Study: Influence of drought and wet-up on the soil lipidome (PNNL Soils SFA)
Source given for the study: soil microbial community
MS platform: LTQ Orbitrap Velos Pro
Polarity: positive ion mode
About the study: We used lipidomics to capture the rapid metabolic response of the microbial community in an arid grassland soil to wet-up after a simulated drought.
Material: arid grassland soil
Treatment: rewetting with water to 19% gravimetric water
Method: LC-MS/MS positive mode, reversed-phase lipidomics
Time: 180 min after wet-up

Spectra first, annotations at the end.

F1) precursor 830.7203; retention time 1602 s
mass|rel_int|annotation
95.085|19|C7H11+
97.101|10|C7H13+
109.101|11|C8H13+
111.116|6|C8H15+
121.101|11|C9H13+
123.116|10|C9H15+
135.117|13|C10H15+
137.132|6|C10H17+
149.132|7|C11H17+
151.075|11|C9H11O2+
165.091|8|C10H13O2+
237.221|11|C16H29O+
285.111|10|C17H17O4+
299.127|100|C18H19O4+
300.130|48|
312.325|9|C20H42NO+
533.455|12|C34H61O4+
535.469|7|C34H63O4+
545.454|8|C35H61O4+
547.472|28|C35H63O4+
550.399|18|
551.405|28|
559.471|62|C36H63O4+
561.486|10|C36H65O4+
563.411|17|
564.414|30|
573.486|7|C37H65O4+
830.713|48|C52H96NO6+ precursor
F2) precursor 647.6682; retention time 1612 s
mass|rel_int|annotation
95.085|32|C7H11+
97.101|29|C7H13+
109.101|28|C8H13+
111.116|22|C8H15+
113.096|7|C7H13O+
121.101|6|C9H13+
123.116|18|C9H15+
125.132|9|C9H17+
127.111|3|C8H15O+
135.117|6|C10H15+
137.132|11|C10H17+
149.132|6|C11H17+
151.148|6|C11H19+
163.148|5|C12H19+
165.164|3|C12H21+
211.206|3|C14H27O+
225.221|3|C15H29O+
239.236|3|C16H31O+
255.231|13|C16H31O2+
381.382|4|
383.398|3|
409.440|5|C28H57O+
421.439|3|C29H57O+
437.434|6|C29H57O2+
451.450|9|C30H59O2+
611.648|7|C44H83+ loss of 2 H2O
629.593|3|
647.669|100|C44H87O2+ precursor
F3) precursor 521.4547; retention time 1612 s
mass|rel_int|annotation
93.069|5|C7H9+
95.085|42|C7H11+
97.101|18|C7H13+
107.085|5|C8H11+
109.101|28|C8H13+
111.116|11|C8H15+
121.101|19|C9H13+
123.117|21|C9H15+
125.132|2|C9H17+
135.117|20|C10H15+
137.132|13|C10H17+
139.111|2|C9H15O+
149.132|9|C11H17+
151.148|4|C11H19+
153.127|3|C10H17O+
163.148|3|C12H19+
193.195|3|C14H25+
211.205|17|C14H27O+
219.210|8|C16H27+
237.221|18|C16H29O+
521.454|100|C33H61O4+ precursor

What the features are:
F1 (830.7203): triacylglycerol; TG 49:4; C52H92O6; [M+NH4]+.
F2 (647.6682): Composition C44H87O2+; not identified further. Confidence 0.92.
F3 (521.4547): Composition C33H61O4+; not identified further. Class: Glycerolipids. Confidence 1.00.
